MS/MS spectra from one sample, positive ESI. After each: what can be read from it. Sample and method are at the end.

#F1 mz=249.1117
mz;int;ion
99.044;0.055;C5H7O2+ (loss of C9H10O2)
121.028;0.071;C7H5O2+ (loss of C7H12O2)
135.080;0.030;
149.060;1.000;C9H9O2+ (loss of C5H8O2)
161.096;0.032;
175.075;0.250;C11H11O2+ (loss of C3H6O2)
175.111;0.117;C12H15O+ (loss of C2H2O3)
189.091;0.190;C12H13O2+ (loss of C2H4O2)
203.106;0.198;C13H15O2+ (loss of CH2O2)
221.117;0.156;C13H17O3+ (loss of CO)
231.101;0.063;C14H15O3+ (loss of H2O)
232.169;0.027;
249.112;0.188;C14H17O4+ precursor
ID: Composition C14H17O4+; not identified further. It comes off at 5.8 min.

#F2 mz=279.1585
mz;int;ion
92.916;0.091;
95.085;0.207;C7H11+ (loss of C9H12O4)
109.101;0.250;C8H13+ (loss of C8H10O4)
121.101;0.095;C9H13+ (loss of C7H10O4)
123.117;0.119;C9H15+ (loss of C7H8O4)
135.117;0.105;C10H15+ (loss of C6H8O4)
137.095;0.142;C9H13O+ (loss of C7H10O3)
149.023;0.287;C8H5O3+ (loss of C8H18O)
149.060;1.000;C9H9O2+ (loss of C7H14O2)
149.132;0.119;C11H17+ (loss of C5H6O4)
163.031;0.083;
163.111;0.110;C11H15O+ (loss of C5H8O3)
181.087;0.126;C10H13O3+ (loss of C6H10O)
201.047;0.138;
219.056;0.098;
221.154;0.126;C14H21O2+ (loss of C2H2O2)
254.158;0.103;
261.220;0.110;
261.950;0.086;
262.226;0.194;
276.249;0.083;
279.156;0.996;C16H23O4+ precursor
ID: Composition C16H23O4+; not identified further. It comes off at 5.8 min.

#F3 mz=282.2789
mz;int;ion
95.085;0.063;C7H11+ (loss of C11H25NO)
97.101;0.124;C7H13+ (loss of C11H23NO)
100.075;0.053;C5H10NO+ (loss of C13H26)
109.101;0.068;C8H13+ (loss of C10H23NO)
111.080;0.043;C7H11O+ (loss of C11H25N)
111.117;0.092;C8H15+ (loss of C10H21NO)
114.091;0.089;C6H12NO+ (loss of C12H24)
121.101;0.064;C9H13+ (loss of C9H23NO)
123.117;0.044;C9H15+ (loss of C9H21NO)
125.096;0.041;C8H13O+ (loss of C10H23N)
128.107;0.077;C7H14NO+ (loss of C11H22)
135.117;0.105;C10H15+ (loss of C8H21NO)
139.112;0.045;C9H15O+ (loss of C9H21N)
142.123;0.063;C8H16NO+ (loss of C10H20)
149.132;0.091;C11H17+ (loss of C7H19NO)
153.127;0.035;C10H17O+ (loss of C8H19N)
156.138;0.052;C9H18NO+ (loss of C9H18)
163.148;0.072;
170.154;0.041;C10H20NO+ (loss of C8H16)
177.164;0.051;
184.170;0.035;C11H22NO+ (loss of C7H14)
191.179;0.036;
198.185;0.033;C12H24NO+ (loss of C6H12)
212.201;0.036;C13H26NO+ (loss of C5H10)
226.217;0.032;C14H28NO+ (loss of C4H8)
247.242;0.342;C18H31+ (loss of H2O + NH3)
265.252;0.324;C18H33O+ (loss of NH3)
282.279;1.000;C18H36NO+ precursor
ID: [M+H]+ of FA 18:1 amide, C18H35NO; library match, given at the level the spectrum supports. Belongs to fatty acid amide. It comes off at 6.6 min.

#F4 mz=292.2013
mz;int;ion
119.086;0.006;
125.071;0.013;C6H9N2O+ (loss of C10H17NO)
126.055;0.021;C6H8NO2+ (loss of C10H18N2)
128.953;0.011;
137.096;0.008;
151.112;0.009;C10H15O+ (loss of C6H11N3O)
159.117;0.008;C12H15+ (loss of C4H11N3O2)
163.112;0.012;C11H15O+ (loss of C5H11N3O)
165.128;0.009;C11H17O+ (loss of C5H9N3O)
177.126;0.008;
208.144;0.021;C11H18N3O+ (loss of C5H8O)
209.128;0.204;C11H17N2O2+ (loss of C5H9N)
210.112;0.061;
218.128;0.066;C12H16N3O+ (loss of C4H10O)
219.113;0.027;C12H15N2O2+ (loss of C4H11N)
247.205;0.012;
257.189;0.015;
274.193;0.024;
275.200;0.070;C16H25N3O+•
292.202;1.000;C16H26N3O2+ precursor
ID: Likely formula C16H25N3O2 ([M+H]+, ion C16H26N3O2+). It comes off at 7.1 min.

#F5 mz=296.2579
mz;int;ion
93.069;0.044;C7H9+
95.085;0.206;C7H11+
97.101;0.039;
107.085;0.077;C8H11+ (loss of C10H23NO2)
109.101;0.178;C8H13+ (loss of C10H21NO2)
113.096;0.140;C7H13O+ (loss of C11H21NO)
121.101;0.123;C9H13+ (loss of C9H21NO2)
123.117;0.096;C9H15+ (loss of C9H19NO2)
127.112;0.089;C8H15O+ (loss of C10H19NO)
133.101;0.112;C10H13+ (loss of C8H21NO2)
135.117;0.209;C10H15+ (loss of C8H19NO2)
137.132;0.058;C10H17+ (loss of C8H17NO2)
147.116;0.046;C11H15+ (loss of C7H19NO2)
149.132;0.121;C11H17+ (loss of C7H17NO2)
151.111;0.039;
151.148;0.048;C11H19+ (loss of C7H15NO2)
153.127;0.184;C10H17O+ (loss of C8H17NO)
161.132;0.040;C12H17+ (loss of C6H17NO2)
163.148;0.042;C12H19+ (loss of C6H15NO2)
167.143;0.081;C11H19O+ (loss of C7H15NO)
173.132;0.037;
233.226;0.193;C17H29+ (loss of CH5NO2)
243.211;0.157;C18H27+ (loss of 2 H2O + NH3)
251.236;0.059;C17H31O+ (loss of CH3NO)
261.221;0.311;C18H29O+ (loss of H2O + NH3)
278.219;0.036;
279.232;1.000;C18H31O2+ (loss of NH3)
296.258;0.188;C18H34NO2+ precursor
ID: Composition C18H34NO2+; not identified further. It comes off at 7.2 min.

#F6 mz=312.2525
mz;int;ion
128.953;0.306;
147.118;0.110;
164.820;0.099;
179.105;0.147;
180.026;0.242;
235.991;0.099;
253.890;0.150;
266.297;0.100;
271.168;0.477;
277.216;1.000;C18H29O2+ (loss of H2O + NH3)
294.242;0.249;C18H32NO2+ (loss of H2O)
295.226;0.531;C18H31O3+ (loss of NH3)
ID: Composition C18H34NO3+; not identified further. This ion alone may not settle the call. It comes off at 7.7 min.

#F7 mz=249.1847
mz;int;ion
107.049;0.026;C7H7O+ (loss of C9H18O)
109.064;0.006;
109.101;0.063;C8H13+ (loss of C8H12O2)
123.044;0.009;
123.080;0.014;C8H11O+ (loss of C8H14O)
127.075;0.052;C7H11O2+ (loss of C9H14)
127.111;0.006;
133.065;0.009;
135.080;0.267;C9H11O+ (loss of C7H14O)
147.080;0.041;C10H11O+ (loss of C6H14O)
149.059;0.018;C9H9O2+ (loss of C7H16)
149.096;0.115;C10H13O+ (loss of C6H12O)
151.075;0.135;C9H11O2+ (loss of C7H14)
161.096;0.043;C11H13O+ (loss of C5H12O)
163.112;0.046;C11H15O+ (loss of C5H10O)
165.091;0.036;C10H13O2+ (loss of C6H12)
175.112;0.229;C12H15O+ (loss of C4H10O)
177.127;0.026;C12H17O+ (loss of C4H8O)
179.106;0.040;C11H15O2+ (loss of C5H10)
189.127;0.037;C13H17O+ (loss of C3H8O)
191.143;0.010;
193.122;0.105;C12H17O2+ (loss of C4H8)
203.143;0.012;C14H19O+ (loss of C2H6O)
205.159;0.010;
207.136;0.010;
231.138;0.028;
231.174;0.088;C16H23O+ (loss of H2O)
249.185;1.000;C16H25O2+ precursor
ID: Composition C16H25O2+; not identified further. It comes off at 8.6 min.

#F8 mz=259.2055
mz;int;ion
91.054;0.008;C7H7+ (loss of C11H20O)
105.070;0.021;C8H9+ (loss of C10H18O)
119.085;0.025;C9H11+ (loss of C9H16O)
131.086;0.011;C10H11+ (loss of C8H16O)
133.101;0.042;C10H13+ (loss of C8H14O)
135.116;0.008;C10H15+ (loss of C8H12O)
143.086;0.011;C11H11+ (loss of C7H16O)
145.101;0.024;C11H13+ (loss of C7H14O)
147.117;0.061;C11H15+ (loss of C7H12O)
149.059;0.024;
159.117;0.044;C12H15+ (loss of C6H12O)
161.096;0.011;C11H13O+ (loss of C7H14)
161.132;0.057;C12H17+ (loss of C6H10O)
171.116;0.026;C13H15+ (loss of C5H12O)
173.132;0.022;C13H17+ (loss of C5H10O)
175.112;0.013;C12H15O+ (loss of C6H12)
175.148;0.055;C13H19+ (loss of C5H8O)
185.133;0.022;C14H17+ (loss of C4H10O)
189.127;0.012;C13H17O+ (loss of C5H10)
199.148;0.014;C15H19+ (loss of C3H8O)
203.106;0.012;
215.145;0.012;
217.122;0.010;
217.159;0.015;C15H21O+ (loss of C3H6)
231.211;0.019;C17H27+ (loss of CO)
241.195;0.114;C18H25+ (loss of H2O)
246.035;0.007;
259.205;1.000;C18H27O+ precursor
ID: Composition C18H27O+; not identified further. It comes off at 8.7 min.

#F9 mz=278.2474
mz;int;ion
93.069;0.038;
95.085;0.190;C7H11+ (loss of C11H21NO)
107.085;0.082;C8H11+ (loss of C10H21NO)
109.101;0.215;C8H13+ (loss of C10H19NO)
121.101;0.069;C9H13+ (loss of C9H19NO)
123.117;0.151;C9H15+ (loss of C9H17NO)
128.107;0.040;C7H14NO+ (loss of C11H18)
131.085;0.039;
135.117;0.119;C10H15+ (loss of C8H17NO)
137.132;0.098;C10H17+ (loss of C8H15NO)
142.123;0.046;C8H16NO+ (loss of C10H16)
145.101;0.039;
147.116;0.065;C11H15+ (loss of C7H17NO)
149.132;0.162;C11H17+ (loss of C7H15NO)
151.148;0.066;C11H19+ (loss of C7H13NO)
159.116;0.065;
161.132;0.092;C12H17+ (loss of C6H15NO)
163.148;0.182;C12H19+ (loss of C6H13NO)
170.153;0.041;C10H20NO+ (loss of C8H12)
173.132;0.074;
177.127;0.046;C12H17O+ (loss of C6H15N)
177.164;0.132;C13H21+ (loss of C5H11NO)
187.148;0.058;
219.212;0.045;
233.227;0.059;C17H29+ (loss of CH3NO)
243.211;0.467;C18H27+ (loss of H2O + NH3)
261.221;1.000;C18H29O+ (loss of NH3)
278.248;0.994;C18H32NO+ precursor
ID: Composition C18H32NO+; not identified further. It comes off at 9.1 min.

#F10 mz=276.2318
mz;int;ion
93.070;0.038;C7H9+ (loss of C11H21NO)
95.085;0.038;C7H11+ (loss of C11H19NO)
105.070;0.031;C8H9+ (loss of C10H21NO)
107.085;0.060;C8H11+ (loss of C10H19NO)
109.101;0.031;C8H13+ (loss of C10H17NO)
119.085;0.053;C9H11+ (loss of C9H19NO)
121.101;0.119;C9H13+ (loss of C9H17NO)
133.101;0.082;C10H13+ (loss of C8H17NO)
135.117;0.222;C10H15+ (loss of C8H15NO)
145.101;0.039;C11H13+ (loss of C7H17NO)
147.117;0.163;C11H15+ (loss of C7H15NO)
149.132;0.205;C11H17+ (loss of C7H13NO)
159.117;0.069;C12H15+ (loss of C6H15NO)
161.132;0.225;C12H17+ (loss of C6H13NO)
163.111;0.045;C11H15O+ (loss of C7H15N)
163.148;0.087;C12H19+ (loss of C6H11NO)
171.117;0.031;
173.132;0.039;C13H17+ (loss of C5H13NO)
175.148;0.156;C13H19+ (loss of C5H11NO)
177.127;0.046;C12H17O+ (loss of C6H13N)
185.132;0.043;
199.148;0.026;
203.143;0.026;
217.195;0.054;C16H25+ (loss of C2H5NO)
231.211;0.071;C17H27+ (loss of CH3NO)
241.195;0.268;C18H25+ (loss of H2O + NH3)
259.205;0.708;C18H27O+ (loss of NH3)
276.232;1.000;C18H30NO+ precursor
ID: Composition C18H30NO+; not identified further. It comes off at 9.2 min.

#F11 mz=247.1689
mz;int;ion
107.086;0.025;C8H11+ (loss of C8H12O2)
121.101;0.035;C9H13+ (loss of C7H10O2)
123.116;0.022;C9H15+ (loss of C7H8O2)
124.087;0.057;
125.097;0.029;
130.889;0.016;
135.080;0.135;C9H11O+ (loss of C7H12O)
135.117;0.104;C10H15+ (loss of C6H8O2)
149.060;0.087;C9H9O2+ (loss of C7H14)
149.096;0.093;C10H13O+ (loss of C6H10O)
149.133;0.053;C11H17+ (loss of C5H6O2)
163.078;0.018;
163.111;0.032;C11H15O+ (loss of C5H8O)
163.148;0.039;C12H19+ (loss of C4H4O2)
173.095;0.032;C12H13O+ (loss of C4H10O)
175.111;0.022;C12H15O+ (loss of C4H8O)
177.091;0.077;C11H13O2+ (loss of C5H10)
177.162;0.028;
185.168;0.017;
187.112;0.037;C13H15O+ (loss of C3H8O)
189.127;0.026;C13H17O+ (loss of C3H6O)
191.107;0.455;C12H15O2+ (loss of C4H8)
201.128;0.062;C14H17O+ (loss of C2H6O)
206.977;0.096;
219.138;0.045;C14H19O2+ (loss of C2H4)
229.102;0.093;
229.159;0.117;C16H21O+ (loss of H2O)
247.169;1.000;C16H23O2+ precursor
ID: Composition C16H23O2+; not identified further. It comes off at 9.3 min.

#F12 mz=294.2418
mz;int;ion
95.085;0.028;
107.085;0.029;
109.101;0.045;C8H13+ (loss of C10H19NO2)
121.101;0.043;C9H13+ (loss of C9H19NO2)
127.112;0.079;C8H15O+ (loss of C10H17NO)
133.101;0.062;C10H13+ (loss of C8H19NO2)
135.117;0.043;C10H15+ (loss of C8H17NO2)
137.096;0.027;
139.112;0.022;
147.116;0.042;C11H15+ (loss of C7H17NO2)
149.132;0.029;
151.111;0.094;C10H15O+ (loss of C8H17NO)
161.132;0.030;
165.127;0.054;C11H17O+ (loss of C7H15NO)
168.139;0.024;
179.143;0.638;C12H19O+ (loss of C6H13NO)
187.148;0.031;
193.158;0.062;C13H21O+ (loss of C5H11NO)
221.188;0.023;
231.212;0.030;
241.194;0.030;
249.221;0.098;C17H29O+ (loss of CH3NO)
259.206;0.099;C18H27O+ (loss of H2O + NH3)
276.232;0.045;C18H30NO+ (loss of H2O)
277.216;1.000;C18H29O2+ (loss of NH3)
294.242;0.435;C18H32NO2+ precursor
ID: Ion formula probably C18H32NO2+. It comes off at 9.5 min.

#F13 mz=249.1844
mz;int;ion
107.049;0.022;C7H7O+ (loss of C9H18O)
109.101;0.082;C8H13+ (loss of C8H12O2)
123.043;0.009;C7H7O2+ (loss of C9H18)
123.081;0.015;C8H11O+ (loss of C8H14O)
133.064;0.023;C9H9O+ (loss of C7H16O)
135.080;0.206;C9H11O+ (loss of C7H14O)
147.081;0.039;C10H11O+ (loss of C6H14O)
147.118;0.009;
149.060;0.007;
149.096;0.100;C10H13O+ (loss of C6H12O)
151.075;0.172;C9H11O2+ (loss of C7H14)
161.096;0.061;C11H13O+ (loss of C5H12O)
163.112;0.036;C11H15O+ (loss of C5H10O)
165.091;0.052;C10H13O2+ (loss of C6H12)
171.044;0.015;
175.112;0.161;C12H15O+ (loss of C4H10O)
177.127;0.043;C12H17O+ (loss of C4H8O)
179.106;0.215;C11H15O2+ (loss of C5H10)
189.128;0.033;C13H17O+ (loss of C3H8O)
191.143;0.011;C13H19O+ (loss of C3H6O)
193.122;0.040;C12H17O2+ (loss of C4H8)
203.143;0.070;C14H19O+ (loss of C2H6O)
205.158;0.014;C14H21O+ (loss of C2H4O)
207.125;0.014;
231.138;0.089;
231.174;0.111;C16H23O+ (loss of H2O)
231.211;0.013;
249.184;1.000;C16H25O2+ precursor
ID: Likely formula C16H24O2 ([M+H]+, ion C16H25O2+). It comes off at 9.6 min.

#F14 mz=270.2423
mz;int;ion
95.085;0.168;C7H11+ (loss of C9H21NO2)
97.101;0.158;C7H13+ (loss of C9H19NO2)
99.080;0.067;C6H11O+ (loss of C10H21NO)
109.101;0.186;C8H13+ (loss of C8H19NO2)
111.117;0.140;C8H15+ (loss of C8H17NO2)
113.096;0.029;
121.101;0.135;C9H13+ (loss of C7H19NO2)
123.117;0.126;C9H15+ (loss of C7H17NO2)
125.132;0.045;C9H17+ (loss of C7H15NO2)
128.954;0.050;
133.101;0.042;C10H13+ (loss of C6H19NO2)
135.117;0.126;C10H15+ (loss of C6H17NO2)
137.132;0.093;C10H17+ (loss of C6H15NO2)
139.112;0.043;C9H15O+ (loss of C7H17NO)
147.117;0.085;C11H15+ (loss of C5H17NO2)
151.111;0.043;
151.148;0.076;C11H19+ (loss of C5H13NO2)
153.127;0.084;C10H17O+ (loss of C6H15NO)
161.133;0.102;
165.127;0.089;
179.143;0.047;
193.196;0.031;
207.211;0.195;C15H27+ (loss of CH5NO2)
217.195;0.320;C16H25+ (loss of 2 H2O + NH3)
225.221;0.300;C15H29O+ (loss of CH3NO)
235.206;0.270;C16H27O+ (loss of H2O + NH3)
253.216;0.835;C16H29O2+ (loss of NH3)
270.243;1.000;C16H32NO2+ precursor
ID: Composition C16H32NO2+; not identified further. It comes off at 9.8 min.

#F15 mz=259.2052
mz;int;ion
105.070;0.013;C8H9+ (loss of C10H18O)
119.086;0.022;C9H11+ (loss of C9H16O)
128.886;0.013;
131.085;0.018;C10H11+ (loss of C8H16O)
133.101;0.036;C10H13+ (loss of C8H14O)
135.081;0.017;C9H11O+ (loss of C9H16)
145.102;0.019;C11H13+ (loss of C7H14O)
147.117;0.042;C11H15+ (loss of C7H12O)
149.060;0.043;
159.116;0.024;C12H15+ (loss of C6H12O)
161.133;0.056;C12H17+ (loss of C6H10O)
171.116;0.020;C13H15+ (loss of C5H12O)
175.112;0.020;C12H15O+ (loss of C6H12)
175.147;0.033;C13H19+ (loss of C5H8O)
183.790;0.012;
185.132;0.026;C14H17+ (loss of C4H10O)
203.107;0.014;
203.145;0.017;
203.170;0.013;
231.209;0.022;
241.195;0.081;C18H25+ (loss of H2O)
259.205;1.000;C18H27O+ precursor
ID: Composition C18H27O+; not identified further. It comes off at 9.9 min.

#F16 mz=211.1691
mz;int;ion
91.054;0.397;C7H7+ (loss of C6H16O2)
95.085;0.073;C7H11+ (loss of C6H12O2)
97.101;0.040;C7H13+ (loss of C6H10O2)
105.070;0.054;C8H9+ (loss of C5H14O2)
107.049;0.008;
109.065;0.014;
109.101;0.095;C8H13+ (loss of C5H10O2)
111.116;0.008;
123.080;0.099;C8H11O+ (loss of C5H12O)
123.117;0.047;C9H15+ (loss of C4H8O2)
127.075;0.054;C7H11O2+ (loss of C6H12)
133.064;0.013;
137.096;0.027;C9H13O+ (loss of C4H10O)
141.091;0.101;C8H13O2+ (loss of C5H10)
155.107;0.029;C9H15O2+ (loss of C4H8)
165.164;0.139;C12H21+ (loss of CH2O2)
193.102;0.036;
193.159;0.031;C13H21O+ (loss of H2O)
211.169;1.000;C13H23O2+ precursor
ID: Likely formula C13H22O2 ([M+H]+, ion C13H23O2+). It comes off at 10.3 min.
Candidates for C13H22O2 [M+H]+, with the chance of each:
- 2-heptyl-3,4-dimethyl-2H-furan-5-one, CCCCCCCC1OC(=O)C(C)=C1C 18%
- 5-methyl-3-(5-methylheptyl)furan-2(5H)-one, CCC(C)CCCCC1=CC(C)OC1=O 7%
- something else 75%

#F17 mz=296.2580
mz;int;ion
95.085;0.112;C7H11+
97.101;0.035;
107.085;0.033;
109.101;0.088;C8H13+ (loss of C10H21NO2)
111.080;0.021;
121.101;0.130;C9H13+ (loss of C9H21NO2)
123.117;0.049;C9H15+ (loss of C9H19NO2)
125.096;0.027;
133.101;0.022;
135.117;0.140;C10H15+ (loss of C8H19NO2)
137.133;0.037;
147.117;0.059;C11H15+ (loss of C7H19NO2)
149.132;0.071;C11H17+ (loss of C7H17NO2)
153.127;0.023;
155.143;0.027;
161.132;0.077;C12H17+ (loss of C6H17NO2)
163.148;0.036;
179.143;0.033;
197.154;0.021;
203.179;0.021;
233.226;0.080;C17H29+ (loss of CH5NO2)
243.211;0.124;C18H27+ (loss of 2 H2O + NH3)
251.238;0.026;
261.221;0.389;C18H29O+ (loss of H2O + NH3)
279.232;1.000;C18H31O2+ (loss of NH3)
296.258;0.235;C18H34NO2+ precursor
ID: Composition C18H34NO2+; not identified further. It comes off at 10.4 min.

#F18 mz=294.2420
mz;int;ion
93.070;0.090;C7H9+
95.085;0.097;C7H11+ (loss of C11H21NO2)
99.080;0.274;C6H11O+ (loss of C12H21NO)
107.085;0.080;C8H11+ (loss of C10H21NO2)
119.085;0.061;C9H11+ (loss of C9H21NO2)
121.101;0.139;C9H13+ (loss of C9H19NO2)
133.101;0.083;C10H13+ (loss of C8H19NO2)
135.117;0.225;C10H15+ (loss of C8H17NO2)
137.096;0.046;C9H13O+ (loss of C9H19NO)
145.101;0.109;C11H13+ (loss of C7H19NO2)
147.117;0.067;C11H15+ (loss of C7H17NO2)
149.132;0.096;C11H17+ (loss of C7H15NO2)
151.112;0.228;C10H15O+ (loss of C8H17NO)
159.117;0.049;C12H15+ (loss of C6H17NO2)
161.132;0.330;C12H17+ (loss of C6H15NO2)
163.112;0.149;C11H15O+ (loss of C7H17NO)
175.148;0.096;C13H19+ (loss of C5H13NO2)
179.143;0.834;C12H19O+ (loss of C6H13NO)
193.159;0.059;C13H21O+ (loss of C5H11NO)
196.169;0.388;C12H22NO+ (loss of C6H10O)
231.210;0.064;C17H27+ (loss of CH5NO2)
235.169;0.049;C15H23O2+ (loss of C3H9N)
241.195;0.160;C18H25+ (loss of 2 H2O + NH3)
249.221;0.058;C17H29O+ (loss of CH3NO)
259.206;0.365;C18H27O+ (loss of H2O + NH3)
276.232;0.076;C18H30NO+ (loss of H2O)
277.216;1.000;C18H29O2+ (loss of NH3)
294.241;0.750;C18H32NO2+ precursor
ID: Composition C18H32NO2+; not identified further. It comes off at 10.5 min.

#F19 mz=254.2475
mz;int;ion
95.085;0.034;C7H11+ (loss of C9H21NO)
97.065;0.023;C6H9O+ (loss of C10H23N)
97.101;0.051;C7H13+ (loss of C9H19NO)
100.075;0.030;C5H10NO+ (loss of C11H22)
107.085;0.011;C8H11+ (loss of C8H21NO)
109.101;0.036;C8H13+ (loss of C8H19NO)
111.080;0.021;C7H11O+ (loss of C9H21N)
111.117;0.025;C8H15+ (loss of C8H17NO)
114.091;0.052;C6H12NO+ (loss of C10H20)
121.101;0.030;C9H13+ (loss of C7H19NO)
123.117;0.030;C9H15+ (loss of C7H17NO)
125.096;0.020;C8H13O+ (loss of C8H19N)
125.132;0.015;C9H17+ (loss of C7H15NO)
128.107;0.048;C7H14NO+ (loss of C9H18)
135.117;0.051;C10H15+ (loss of C6H17NO)
137.132;0.024;C10H17+ (loss of C6H15NO)
139.112;0.022;C9H15O+ (loss of C7H17N)
142.122;0.034;C8H16NO+ (loss of C8H16)
149.132;0.056;
153.127;0.015;C10H17O+ (loss of C6H15N)
156.138;0.025;C9H18NO+ (loss of C7H14)
163.148;0.036;
170.154;0.025;C10H20NO+ (loss of C6H12)
184.170;0.019;C11H22NO+ (loss of C5H10)
198.186;0.018;C12H24NO+ (loss of C4H8)
219.211;0.252;C16H27+ (loss of H2O + NH3)
237.221;0.241;C16H29O+ (loss of NH3)
254.248;1.000;C16H32NO+ precursor
ID: Likely formula C16H31NO ([M+H]+, ion C16H32NO+). Likely class: Fatty Acyls. It comes off at 10.8 min.

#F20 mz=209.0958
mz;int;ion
103.054;0.017;C8H7+ from *C=Cc1ccccc1
105.033;0.042;C7H5O+ benzoyl
131.049;0.262;C9H7O+ (loss of C6H6)
135.117;0.005;
153.127;0.006;
181.101;0.015;C14H13+ (loss of CO)
191.085;0.023;C15H11+ (loss of H2O)
209.096;1.000;C15H13O+ precursor
ID: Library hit: Chalcone; C15H12O; [M+H]+; O=C(C=Cc1ccccc1)c1ccccc1. Class: Phenylpropanoids and polyketides / Linear 1,3-diarylpropanoids. It comes off at 10.8 min.

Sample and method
Organism: Homo sapiens
Instrument: LTQ Orbitrap Velos
Method: lipidomics, positive mode
Material: Calu-3 2B4 cells
Treatment: MERS-CoV delta16 mutant infection
Time: 3 hours
Study: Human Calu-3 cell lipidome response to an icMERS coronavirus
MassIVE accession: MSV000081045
